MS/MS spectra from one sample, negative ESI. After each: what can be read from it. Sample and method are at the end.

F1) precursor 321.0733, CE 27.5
71.0140:33[C3H3O2-] 88.0405:55[C3H6NO2-] 115.0039:58[C4H3O4-] 132.0304:44[C4H6NO4-] 160.0406:78[C9H6NO2-] 162.0563:100[C9H8NO2-] 188.0355:56[C10H6NO3-] 205.0620:74[C10H9N2O3-] 206.0470:16[C10H8NO4-] 321.0730:89[C14H13N2O7- precursor]
-> Likely formula C14H14N2O7 ([M-H]-, ion C14H13N2O7-). Class: Carboxylic acids and derivatives.
Candidates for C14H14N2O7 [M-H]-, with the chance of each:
  O=C(O)CC(NC(=O)CC1C(=O)Nc2c(O)cccc21)C(=O)O (in silico), p=7%
  O=C(O)CC(NC(=O)Cc1c[nH]c2cc(O)c(O)cc12)C(=O)O (in silico), p=3%
  O=C(O)CC(NC(=O)CC1C(=O)Nc2ccc(O)cc21)C(=O)O (in silico), p=3%
  not listed, p=87%

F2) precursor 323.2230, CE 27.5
71.0502:8[C4H7O-] 121.1023:17[C9H13-] 125.0969:11[C8H13O-] 137.0974:22[C9H13O-] 149.0973:7[C10H13O-] 171.1028:28[C9H15O3-] 185.1183:21[C10H17O3-] 291.1970:100[C18H27O3-] 305.2123:37[C19H29O3-] 323.2229:56[C19H31O4- precursor]
-> Likely formula C19H32O4 ([M-H]-, ion C19H31O4-). Class: Fatty Acyls.

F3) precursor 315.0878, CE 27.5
79.0190:74[C5H3O-] 111.0089:28[C5H3O3-] 151.0038:59 178.9987:65 211.0765:10[C14H11O2-] 213.0561:11[C13H9O3-] 239.0716:15[C15H11O3-] 255.0665:54[C15H11O4-] 283.0614:92[C16H11O5-] 315.0874:100[C17H15O6- precursor]
-> The ion is C17H15O6-.

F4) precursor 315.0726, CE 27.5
59.0139:12[C2H3O2-] 108.0219:100[C6H4O2-•] 109.0298:33[C6H5O2-] 131.0827:10 152.0116:62[C7H4O4-•] 153.0196:31[C7H5O4-] 217.0026:6 238.0685:14 255.0951:11 315.0726:75[C13H15O9- precursor]
-> Likely formula C13H16O9 ([M-H]-, ion C13H15O9-). Class: Organooxygen compounds.
Candidates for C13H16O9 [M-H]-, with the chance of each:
  gentisic acid 5-O-beta-glucoside, O=C(O)c1cc(OC2OC(CO)C(O)C(O)C2O)ccc1O, p=15%
  Protocatechuic acid 4-O-beta-glucoside, O=C(O)c1ccc(OC2OC(CO)C(O)C(O)C2O)c(O)c1, p=4%
  2,3-dihydroxybenzoic acid 3-O-glucoside, O=C(O)c1cccc(OC2OC(CO)C(O)C(O)C2O)c1O, p=3%
  2,5-dihydroxybenzoic acid 2-O-glucoside, O=C(O)c1cc(O)ccc1OC1OC(CO)C(O)C(O)C1O, p=3%
  not listed, p=75%

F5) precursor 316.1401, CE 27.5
100.0769:18[C5H10NO-] 112.0770:47[C6H10NO-] 115.0766:89[C6H11O2-] 128.0719:100[C6H10NO2-] 146.0824:34[C6H12NO3-] 156.0667:23[C7H10NO3-] 174.0772:82[C7H12NO4-] 244.1555:18[C12H22NO4-] 301.0306:4 316.1386:3[C14H22NO7- precursor]
-> Likely formula C14H23NO7 ([M-H]-, ion C14H22NO7-). Class: Carboxylic acids and derivatives.

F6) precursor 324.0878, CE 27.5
105.0347:22[C7H5O-] 109.0296:14[C6H5O2-] 133.0298:22[C8H5O2-] 171.0453:11[C11H7O2-] 177.0194:42[C9H5O4-] 220.0259:9[C10H6NO5-] 237.0919:10[C16H13O2-] 281.0820:15[C17H13O4-] 306.0779:10[C18H12NO4-] 324.0879:100[C18H14NO5- precursor]
-> Likely formula C18H15NO5 ([M-H]-, ion C18H14NO5-).

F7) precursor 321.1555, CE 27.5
59.0138:100[C2H3O2-] 71.0139:47[C3H3O2-] 85.0296:6[C4H5O2-] 89.0245:58[C3H5O3-] 101.0244:27[C4H5O3-] 113.0246:17[C5H5O3-] 119.0351:26[C4H7O4-] 141.0924:33[C8H13O2-] 179.0561:5[C6H11O6-]
-> Likely formula C14H26O8 ([M-H]-, ion C14H25O8-).

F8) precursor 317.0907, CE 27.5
102.0350:4[C7H4N-] 116.0507:100[C8H6N-] 117.0542:4 128.0508:32[C9H6N-] 145.0272:7[C7H4F3-] 153.0459:8 170.0225:23[C8H3F3N-] 298.0722:5 299.0801:18[C17H10F3N2-] 317.0907:45[C17H12F3N2O- precursor]
-> Likely formula C17H13F3N2O ([M-H]-, ion C17H12F3N2O-).

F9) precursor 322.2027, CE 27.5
128.1083:8[C7H14NO-] 130.0875:100[C6H12NO2-] 218.0098:3 322.2024:28[C18H28NO4- precursor]
-> The ion is C18H28NO4-. Class: Carboxylic acids and derivatives.

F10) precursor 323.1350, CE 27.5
59.0139:100[C2H3O2-] 71.0139:18[C3H3O2-] 85.0295:5[C4H5O2-] 89.0246:20[C3H5O3-] 101.0245:10[C4H5O3-] 113.0244:7[C5H5O3-] 119.0351:11[C4H7O4-] 143.0713:4 179.0556:5[C6H11O6-] 323.1349:42[C13H23O9- precursor]
-> The ion is C13H23O9-.

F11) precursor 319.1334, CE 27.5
59.0139:100[C2H3O2-] 70.0299:26[C3H4NO-] 71.0503:20[C4H7O-] 128.0720:40[C6H10NO2-] 130.0334:28[C5H8NOS-] 146.0824:41[C6H12NO3-] 217.1195:10[C9H17N2O4-] 259.1119:11[C11H19N2O3S-] 277.1229:44[C11H21N2O4S-] 301.0350:10
-> The ion is C13H23N2O5S-. Class: Carboxylic acids and derivatives.

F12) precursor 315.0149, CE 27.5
65.0033:52[C4HO-] 133.0297:88 136.9882:42 201.0193:50 241.0143:58 243.0299:45[C13H7O5-] 269.0095:88 271.0249:49 297.0043:100 315.0139:38[C15H7O8- precursor]
-> The ion is C15H7O8-.

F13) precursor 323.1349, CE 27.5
59.0139:100[C2H3O2-] 71.0139:41[C3H3O2-] 85.0297:8[C4H5O2-] 89.0246:50[C3H5O3-] 95.0140:4[C5H3O2-] 101.0245:26[C4H5O3-] 113.0247:16[C5H5O3-] 119.0352:21[C4H7O4-] 179.0562:3 323.1349:74[C13H23O9- precursor]
-> The ion is C13H23O9-.

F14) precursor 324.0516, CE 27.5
91.0190:21 117.0347:17[C8H5O-] 119.0138:4 135.0090:34 161.0248:4[C9H5O3-] 225.0559:8[C14H9O3-] 253.0508:25[C15H9O4-] 281.0458:13[C16H9O5-] 296.0569:6[C16H10NO5-] 324.0515:100[C17H10NO6- precursor]
-> Likely formula C17H11NO6 ([M-H]-, ion C17H10NO6-).

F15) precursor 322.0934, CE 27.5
112.0770:27[C6H10NO-] 121.0297:94[C7H5O2-] 122.0329:4 128.0719:100[C6H10NO2-] 129.0749:3 156.0669:18[C7H10NO3-] 250.1082:4
-> Tentative composition C15H16NO7-.

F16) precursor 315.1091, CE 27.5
59.0139:76[C2H3O2-] 71.0139:23[C3H3O2-] 89.0245:31[C3H5O3-] 101.0249:20[C4H5O3-] 109.0296:12 123.0453:83[C7H7O2-] 135.0454:41[C8H7O2-] 153.0198:19 153.0559:100[C8H9O3-] 315.1084:54[C14H19O8- precursor]
-> Formula C14H20O8, ion [M-H]-. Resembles 2-Hydroxy-4-(2-hydroxyethyl)phenyl-beta-D-glucopyranoside (OCCc1ccc(OC2OC(CO)C(O)C(O)C2O)c(O)c1) but not peak for peak; possibly an isomer. Ambiguous: Hydroxytyrosol 1-O-glucoside (OCC1OC(OCCc2ccc(O)c(O)c2)C(O)C(O)C1O) fits too. Belongs to Organic oxygen compounds > Organooxygen compounds. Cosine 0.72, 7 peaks.

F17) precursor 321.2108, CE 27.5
80.9652:6[HO3S-] 96.9602:100[HO4S-] 321.2104:71[C16H33O4S- precursor]
-> Likely formula C16H34O4S ([M-H]-, ion C16H33O4S-).

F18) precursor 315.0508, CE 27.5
65.0033:28[C4HO-] 125.0244:10[C6H5O3-] 139.0040:22 143.0504:18[C10H7O-] 166.9987:100 187.0404:11[C11H7O3-] 211.0401:17[C13H7O3-] 255.0299:14 272.0329:25[C14H8O6-•] 315.0511:62[C16H11O7- precursor]
-> The ion is C16H11O7-.

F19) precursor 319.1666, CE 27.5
72.0092:5[C2H2NO2-] 91.0554:22[C7H7-] 129.1036:64[C6H13N2O-] 147.0454:25[C9H7O2-] 154.0876:10[C8H12NO2-] 164.0718:67[C9H10NO2-] 171.1141:48[C8H15N2O2-] 233.1660:43[C14H21N2O-] 275.1766:7[C16H23N2O2-] 319.1662:100[C17H23N2O4- precursor]
-> The ion is C17H23N2O4-. Class: Carboxylic acids and derivatives.

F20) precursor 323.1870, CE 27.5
57.0346:15[C3H5O-] 95.0504:49[C6H7O-] 97.0660:12[C6H9O-] 125.0973:31[C8H13O-] 135.0818:33[C9H11O-] 185.1182:15[C10H17O3-] 209.1183:15[C12H17O3-] 223.1341:100[C13H19O3-] 265.1447:45[C15H21O4-] 305.1759:33[C18H25O4-]
-> Likely formula C18H28O5 ([M-H]-, ion C18H27O5-).

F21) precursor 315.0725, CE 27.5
59.0138:3[C2H3O2-] 83.0139:9[C4H3O2-] 88.0405:4 109.0296:4[C6H5O2-] 114.0562:5 125.0246:6[C6H5O3-] 151.0039:13 153.0196:100[C7H5O4-] 154.0231:3 315.0751:9[C13H15O9- precursor]
-> Level 3: related to the [M-H]- ion of garcimangosone D, O=C(c1ccccc1)c1c(O)cc(O)cc1OC1OC(CO)C(O)C(O)C1O, with -C6H4 (-76.0313 Da). So [M-H]- of C13H16O9. The link is tentative.

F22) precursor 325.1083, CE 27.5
237.0558:9[C15H9O3-] 238.0628:4 239.0714:7[C15H11O3-] 249.0556:9[C16H9O3-] 267.0664:33[C16H11O4-] 295.0614:100[C17H11O5-] 296.0646:8 310.0849:65[C18H14O5-•] 311.0879:5 325.1083:79[C19H17O5- precursor]
-> The ion is C19H17O5-.

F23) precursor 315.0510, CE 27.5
110.0028:10 124.9900:12 152.9832:8 165.9909:8 180.9782:18 187.0404:13[C11H7O3-] 193.9858:9 300.0277:100[C15H8O7-•] 301.0316:7 315.0510:42[C16H11O7- precursor]
-> Likely formula C16H12O7 ([M-H]-, ion C16H11O7-). Class: Flavonoids.
Candidates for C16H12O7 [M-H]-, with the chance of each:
  Pedalitin, COc1cc2oc(-c3ccc(O)c(O)c3)cc(=O)c2c(O)c1O, p=7%
  Isorhamnetin, COc1cc(-c2oc3cc(O)cc(O)c3c(=O)c2O)ccc1O, p=4%
  not listed, p=89%

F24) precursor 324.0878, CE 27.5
105.0346:18[C7H5O-] 109.0296:15[C6H5O2-] 133.0297:24[C8H5O2-] 171.0452:12[C11H7O2-] 177.0195:39[C9H5O4-] 202.9990:10 237.0916:10[C16H13O2-] 281.0814:15[C17H13O4-] 306.0770:10[C18H12NO4-] 324.0880:100[C18H14NO5- precursor]
-> Likely formula C18H15NO5 ([M-H]-, ion C18H14NO5-).

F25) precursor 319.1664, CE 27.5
58.0299:9[C2H4NO-] 91.0554:25[C7H7-] 129.1035:81[C6H13N2O-] 147.0453:27[C9H7O2-] 154.0875:14[C8H12NO2-] 164.0718:69[C9H10NO2-] 171.1140:60[C8H15N2O2-] 233.1661:38[C14H21N2O-] 304.0382:10 319.1664:100[C17H23N2O4- precursor]
-> The ion is C17H23N2O4-. Class: Carboxylic acids and derivatives.

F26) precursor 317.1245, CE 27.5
59.0139:100[C2H3O2-] 71.0139:64[C3H3O2-] 89.0245:69[C3H5O3-] 101.0246:35[C4H5O3-] 107.0141:23 113.0245:23[C5H5O3-] 119.0351:30[C4H7O4-] 130.0876:20 135.0449:17[C8H7O2-] 255.0297:19
-> Likely formula C14H22O8 ([M-H]-, ion C14H21O8-).

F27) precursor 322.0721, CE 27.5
106.0300:16[C6H4NO-] 118.0300:9[C7H4NO-] 130.0300:27 146.0249:19 150.0198:16[C7H4NO3-] 174.0198:37 236.0718:15[C15H10NO2-] 278.0824:100[C17H12NO3-] 279.0860:8 322.0724:41[C18H12NO5- precursor]
-> Likely formula C18H13NO5 ([M-H]-, ion C18H12NO5-).

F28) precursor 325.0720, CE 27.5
145.0297:11[C9H5O2-] 171.0453:17[C11H7O2-] 193.0659:6[C14H9O-] 211.0403:13[C13H7O3-] 239.0351:49 267.0300:100 268.0333:7 281.0458:16[C16H9O5-] 293.0460:8[C17H9O5-] 310.0484:24[C17H10O6-•]
-> Likely formula C18H14O6 ([M-H]-, ion C18H13O6-).

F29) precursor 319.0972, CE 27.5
84.0456:25[C4H6NO-] 102.0561:72[C4H8NO2-] 128.0355:100[C5H6NO3-] 146.0461:35[C5H8NO4-] 148.0440:15[C5H10NO2S-] 172.0437:15[C7H10NO2S-] 190.0546:74[C7H12NO3S-] 241.0654:86[C10H13N2O3S-] 275.1072:19[C11H19N2O4S-] 319.0970:82[C12H19N2O6S- precursor]
-> The ion is C12H19N2O6S-. Class: Carboxylic acids and derivatives.

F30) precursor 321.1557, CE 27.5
59.0138:100[C2H3O2-] 71.0138:4 89.0246:5[C3H5O3-] 119.0504:4[C8H7O-]
-> Likely formula C14H26O8 ([M-H]-, ion C14H25O8-).

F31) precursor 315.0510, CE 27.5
110.0010:42 111.0090:9[C5H3O3-] 134.0375:9 135.0455:9 137.9960:12 139.0038:13 153.0195:7 165.9908:36 300.0275:80[C15H8O7-•] 315.0510:100[C16H11O7- precursor]
-> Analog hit: 6-Methoxynaringenin | COc1c(O)cc2c(c1O)C(=O)CC(c1ccc(O)cc1)O2 | [M-H]- | delta +13.9793 | +O -H2. That gives C16H12O7 ([M-H]-). Treat the relationship as a lead only.

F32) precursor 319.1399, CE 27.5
59.0138:47[C2H3O2-] 71.0139:25[C3H3O2-] 85.0297:7[C4H5O2-] 89.0245:16[C3H5O3-] 101.0245:16[C4H5O3-] 111.0817:19[C7H11O-] 113.0245:8[C5H5O3-] 138.0563:10 157.0871:67[C8H13O3-] 319.1398:100[C14H23O8- precursor]
-> Likely formula C14H24O8 ([M-H]-, ion C14H23O8-).
Candidates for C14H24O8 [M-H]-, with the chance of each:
  O=C(O)C(OC1OC(CO)C(O)C(O)C1O)C1CCCCC1 (in silico), p=9%
  C=CCCCCC(OC1OC(CO)C(O)C(O)C1O)C(=O)O (in silico), p=3%
  not listed, p=88%

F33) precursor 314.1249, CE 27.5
88.0405:44[C3H6NO2-] 114.0562:100[C5H8NO2-] 116.0719:16[C5H10NO2-] 168.1032:27[C9H14NO2-] 169.0981:20 186.1137:77[C9H16NO3-] 199.1090:21 252.1245:17[C13H18NO4-] 270.1345:42[C13H20NO5-] 314.1247:98[C14H20NO7- precursor]
-> Likely formula C14H21NO7 ([M-H]-, ion C14H20NO7-).

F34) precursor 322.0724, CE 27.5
65.9985:17[C3NO-] 146.0249:4 162.0197:4 174.0199:8 175.9992:14 190.0148:6 218.0096:41 280.0616:11[C16H10NO4-] 294.0770:11[C17H12NO4-] 322.0722:100[C18H12NO5- precursor]
-> Likely formula C18H13NO5 ([M-H]-, ion C18H12NO5-).
Candidates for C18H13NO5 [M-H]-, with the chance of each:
  (3-benzamido-2-oxochromen-7-yl) acetate, CC(=O)Oc1ccc2cc(NC(=O)c3ccccc3)c(=O)oc2c1, p=12%
  not listed, p=88%

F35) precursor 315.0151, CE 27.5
65.0033:46[C4HO-] 112.9882:19[C4HO4-] 133.0297:16 136.9882:44 169.0296:13 171.0453:14 187.0403:14 199.0403:14[C12H7O3-] 269.0093:32 297.0043:100
-> The ion is C15H7O8-.

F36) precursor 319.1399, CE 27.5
59.0138:47[C2H3O2-] 71.0139:25[C3H3O2-] 85.0297:7[C4H5O2-] 89.0245:16[C3H5O3-] 101.0245:16[C4H5O3-] 111.0817:19[C7H11O-] 113.0245:8[C5H5O3-] 138.0563:10 157.0871:67[C8H13O3-] 319.1398:100[C14H23O8- precursor]
-> Likely formula C14H24O8 ([M-H]-, ion C14H23O8-).
Candidates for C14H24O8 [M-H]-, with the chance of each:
  O=C(O)C(OC1OC(CO)C(O)C(O)C1O)C1CCCCC1 (in silico), p=9%
  C=CCCCCC(OC1OC(CO)C(O)C(O)C1O)C(=O)O (in silico), p=3%
  not listed, p=88%

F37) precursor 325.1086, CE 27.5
59.0138:7[C2H3O2-] 237.0558:13[C15H9O3-] 239.0715:9[C15H11O3-] 249.0560:10[C16H9O3-] 267.0664:42[C16H11O4-] 295.0614:100[C17H11O5-] 296.0646:9 310.0850:70[C18H14O5-•] 311.0886:6 325.1084:99[C19H17O5- precursor]
-> The ion is C19H17O5-.

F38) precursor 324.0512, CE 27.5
65.0032:9[C4HO-] 108.0093:28 136.0041:75 162.0192:16 163.9991:94 191.9941:38 219.9888:22 254.0459:10[C14H8NO4-] 296.0578:9[C16H10NO5-] 324.0522:100[C17H10NO6- precursor]
-> Tentative composition C17H10NO6-.

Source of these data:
Species named by the depositors: Scutellaria barbata
MS platform: Q Exactive
Title: Reference metabolome of Scutellaria barbata, several tissues, redundant spectra removed
